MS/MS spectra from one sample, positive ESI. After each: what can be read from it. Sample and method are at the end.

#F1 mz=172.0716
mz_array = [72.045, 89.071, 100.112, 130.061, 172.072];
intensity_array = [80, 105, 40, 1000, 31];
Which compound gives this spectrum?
C6H10N3O3+; most likely C6H9N3O3 as [M+H]+. No structure assigned. Estimated probability 0.91. RT 7.0 min.
Ranked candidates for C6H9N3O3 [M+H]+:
  1-[2-(nitromethylidene)imidazolidin-1-yl]ethanone, CC(=O)N1CCNC1=C[N+](=O)[O-] 11%
  not listed 89%

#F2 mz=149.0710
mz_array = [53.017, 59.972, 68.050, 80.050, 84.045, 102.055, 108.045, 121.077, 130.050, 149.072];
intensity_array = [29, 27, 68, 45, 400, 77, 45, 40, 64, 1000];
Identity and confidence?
Composition C8H9N2O+; not identified further. Estimated probability 0.96. RT 7.1 min.

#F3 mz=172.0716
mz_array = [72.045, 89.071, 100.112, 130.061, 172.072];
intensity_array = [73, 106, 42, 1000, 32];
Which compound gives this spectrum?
C6H10N3O3+; most likely C6H9N3O3 as [M+H]+. No structure assigned. Estimated probability 0.90. RT 7.2 min.
Ranked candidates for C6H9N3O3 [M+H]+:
  1-[2-(nitromethylidene)imidazolidin-1-yl]ethanone, CC(=O)N1CCNC1=C[N+](=O)[O-] 11%
  not listed 89%

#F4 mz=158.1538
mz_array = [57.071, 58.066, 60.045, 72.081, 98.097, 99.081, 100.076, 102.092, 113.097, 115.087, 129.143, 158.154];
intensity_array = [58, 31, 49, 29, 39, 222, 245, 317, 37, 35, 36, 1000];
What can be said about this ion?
C9H20NO+; most likely C9H19NO as [M+H]+. No structure assigned. Estimated probability 0.92. RT 7.1 min.
Ranked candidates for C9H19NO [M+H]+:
  N,N-dibutylformamide, CCCCN(C=O)CCCC 8%
  N-heptylacetamide, CCCCCCCNC(C)=O 5%
  3-methyl-N-propylpentanamide, CCCNC(=O)CC(C)CC 5%
  not listed 82%

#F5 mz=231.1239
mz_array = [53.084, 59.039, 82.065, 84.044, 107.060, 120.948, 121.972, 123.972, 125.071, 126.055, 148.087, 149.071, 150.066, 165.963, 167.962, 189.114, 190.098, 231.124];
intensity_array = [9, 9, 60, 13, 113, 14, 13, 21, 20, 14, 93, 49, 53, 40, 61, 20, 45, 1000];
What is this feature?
Composition C12H15N4O+; not identified further. Estimated probability 0.97. RT 6.9 min.

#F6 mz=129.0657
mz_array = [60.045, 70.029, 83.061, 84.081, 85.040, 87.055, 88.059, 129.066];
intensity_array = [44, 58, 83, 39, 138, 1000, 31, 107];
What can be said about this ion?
Composition C5H9N2O2+; not identified further. Estimated probability 1.00. RT 7.2 min.

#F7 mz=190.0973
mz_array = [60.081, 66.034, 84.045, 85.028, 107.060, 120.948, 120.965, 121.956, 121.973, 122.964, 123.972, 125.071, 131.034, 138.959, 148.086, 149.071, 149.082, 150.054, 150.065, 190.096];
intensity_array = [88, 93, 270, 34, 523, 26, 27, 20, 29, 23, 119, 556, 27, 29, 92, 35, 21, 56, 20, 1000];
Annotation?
C10H12N3O+; most likely C10H11N3O as [M+H]+. No structure assigned. Estimated probability 0.92. RT 7.0 min.
Ranked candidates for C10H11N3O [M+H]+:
  Cc1cc(C)n2c(=O)cc(C)nc2n1 (in silico) 20%
  not listed 80%

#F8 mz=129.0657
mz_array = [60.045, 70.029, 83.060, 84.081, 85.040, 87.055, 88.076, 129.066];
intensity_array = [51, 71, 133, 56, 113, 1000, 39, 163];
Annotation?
Composition C5H9N2O2+; not identified further. Estimated probability 1.00. RT 6.8 min.

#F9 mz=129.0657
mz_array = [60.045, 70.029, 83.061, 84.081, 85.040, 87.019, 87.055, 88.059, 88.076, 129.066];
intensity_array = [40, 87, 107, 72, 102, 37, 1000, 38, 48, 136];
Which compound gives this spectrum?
Composition C5H9N2O2+; not identified further. Estimated probability 1.00. RT 7.0 min.

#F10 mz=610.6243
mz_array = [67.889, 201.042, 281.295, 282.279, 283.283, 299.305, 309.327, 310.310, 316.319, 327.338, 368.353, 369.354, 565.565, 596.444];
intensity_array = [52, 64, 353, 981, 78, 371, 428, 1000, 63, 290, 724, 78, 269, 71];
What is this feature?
Composition C38H80N3O2+; not identified further. This ion alone may not settle the call. Estimated probability 0.95. RT 7.1 min.

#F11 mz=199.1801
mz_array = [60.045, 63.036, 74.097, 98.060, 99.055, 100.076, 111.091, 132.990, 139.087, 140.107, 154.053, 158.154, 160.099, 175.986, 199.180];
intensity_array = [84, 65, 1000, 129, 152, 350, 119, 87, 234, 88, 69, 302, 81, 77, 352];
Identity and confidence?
Composition C11H23N2O+; not identified further. Estimated probability 0.98. RT 7.3 min.

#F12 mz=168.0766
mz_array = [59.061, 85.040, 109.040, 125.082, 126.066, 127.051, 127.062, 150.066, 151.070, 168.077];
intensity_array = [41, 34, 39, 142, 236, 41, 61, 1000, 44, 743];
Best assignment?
C7H10N3O2+; most likely C7H9N3O2 as [M+H]+. No structure assigned. Estimated probability 0.97. RT 6.8 min.
Ranked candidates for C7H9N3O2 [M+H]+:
  N-(6-methoxypyrimidin-4-yl)acetamide, COc1cc(NC(C)=O)ncn1 6%
  CC(=O)c1c(N)nc(C)[nH]c1=O (in silico) 4%
  N-(2-methyl-6-oxo-1H-pyrimidin-4-yl)acetamide, CC(=O)Nc1cc(=O)[nH]c(C)n1 (in silico) 3%
  not listed 87%

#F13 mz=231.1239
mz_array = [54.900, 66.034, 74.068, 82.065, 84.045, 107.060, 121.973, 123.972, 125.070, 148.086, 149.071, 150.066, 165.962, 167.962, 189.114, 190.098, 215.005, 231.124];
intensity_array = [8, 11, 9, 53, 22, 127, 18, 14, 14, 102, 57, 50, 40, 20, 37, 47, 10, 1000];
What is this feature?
Composition C12H15N4O+; not identified further. Estimated probability 1.00. RT 7.0 min.

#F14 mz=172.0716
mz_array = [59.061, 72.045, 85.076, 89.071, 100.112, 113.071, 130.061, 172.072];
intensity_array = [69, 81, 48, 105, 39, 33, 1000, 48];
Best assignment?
C6H10N3O3+; most likely C6H9N3O3 as [M+H]+. No structure assigned. Estimated probability 0.98. RT 7.4 min.
Ranked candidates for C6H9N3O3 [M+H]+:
  CC(=O)NC1CNC(=O)NC1=O (in silico) 9%
  N-(4-methyl-2,5-dioxoimidazolidin-4-yl)acetamide, CC(=O)NC1(C)NC(=O)NC1=O 8%
  N-[(2,5-dioxoimidazolidin-4-yl)methyl]acetamide, CC(=O)NCC1NC(=O)NC1=O 7%
  N-(3-methyl-2,5-dioxoimidazolidin-4-yl)acetamide, CC(=O)NC1C(=O)NC(=O)N1C 5%
  not listed 71%

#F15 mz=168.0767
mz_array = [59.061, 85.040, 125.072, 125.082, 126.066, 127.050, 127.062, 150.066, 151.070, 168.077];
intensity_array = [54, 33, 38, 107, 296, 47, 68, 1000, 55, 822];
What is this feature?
C7H10N3O2+; most likely C7H9N3O2 as [M+H]+. No structure assigned. Estimated probability 0.96. RT 7.0 min.
Ranked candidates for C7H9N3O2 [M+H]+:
  N-(6-methoxypyrimidin-4-yl)acetamide, COc1cc(NC(C)=O)ncn1 6%
  CC(=O)c1c(N)nc(C)[nH]c1=O (in silico) 4%
  N-(2-methyl-6-oxo-1H-pyrimidin-4-yl)acetamide, CC(=O)Nc1cc(=O)[nH]c(C)n1 (in silico) 3%
  not listed 87%

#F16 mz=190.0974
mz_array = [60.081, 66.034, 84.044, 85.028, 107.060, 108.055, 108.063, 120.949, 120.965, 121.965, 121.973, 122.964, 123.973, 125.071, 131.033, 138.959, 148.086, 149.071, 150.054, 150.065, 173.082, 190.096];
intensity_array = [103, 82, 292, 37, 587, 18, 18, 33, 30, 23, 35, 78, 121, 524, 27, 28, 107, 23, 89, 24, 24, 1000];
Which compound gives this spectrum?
C10H12N3O+; most likely C10H11N3O as [M+H]+. No structure assigned. Estimated probability 0.91. RT 6.9 min.
Ranked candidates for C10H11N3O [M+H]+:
  Cc1cc(C)n2c(=O)cc(C)nc2n1 (in silico) 20%
  not listed 80%

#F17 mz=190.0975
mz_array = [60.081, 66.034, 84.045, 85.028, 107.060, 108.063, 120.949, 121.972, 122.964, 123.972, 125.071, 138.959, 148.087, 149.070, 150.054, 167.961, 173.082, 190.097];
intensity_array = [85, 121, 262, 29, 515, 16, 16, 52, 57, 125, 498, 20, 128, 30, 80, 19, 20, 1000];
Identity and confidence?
C10H12N3O+; most likely C10H11N3O as [M+H]+. No structure assigned. Estimated probability 0.92. RT 7.2 min.
Ranked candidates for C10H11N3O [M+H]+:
  Cc1cc(C)n2c(=O)cc(C)nc2n1 (in silico) 20%
  not listed 80%

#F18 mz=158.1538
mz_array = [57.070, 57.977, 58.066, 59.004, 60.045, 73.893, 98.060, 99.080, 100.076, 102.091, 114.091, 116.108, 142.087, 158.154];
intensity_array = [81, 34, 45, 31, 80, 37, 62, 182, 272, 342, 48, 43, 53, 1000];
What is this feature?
C9H20NO+; most likely C9H19NO as [M+H]+. No structure assigned. Estimated probability 0.91. RT 6.9 min.
Ranked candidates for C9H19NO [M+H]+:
  N,N-dibutylformamide, CCCCN(C=O)CCCC 8%
  N-heptylacetamide, CCCCCCCNC(C)=O 5%
  3-methyl-N-propylpentanamide, CCCNC(=O)CC(C)CC 5%
  not listed 82%

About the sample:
Source given for the study: environmental samples
Mass spectrometer: Q Exactive
Preparation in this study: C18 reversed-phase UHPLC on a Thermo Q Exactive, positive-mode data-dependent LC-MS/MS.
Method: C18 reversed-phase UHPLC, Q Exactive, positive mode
Data set: EMP 500 Metabolomics
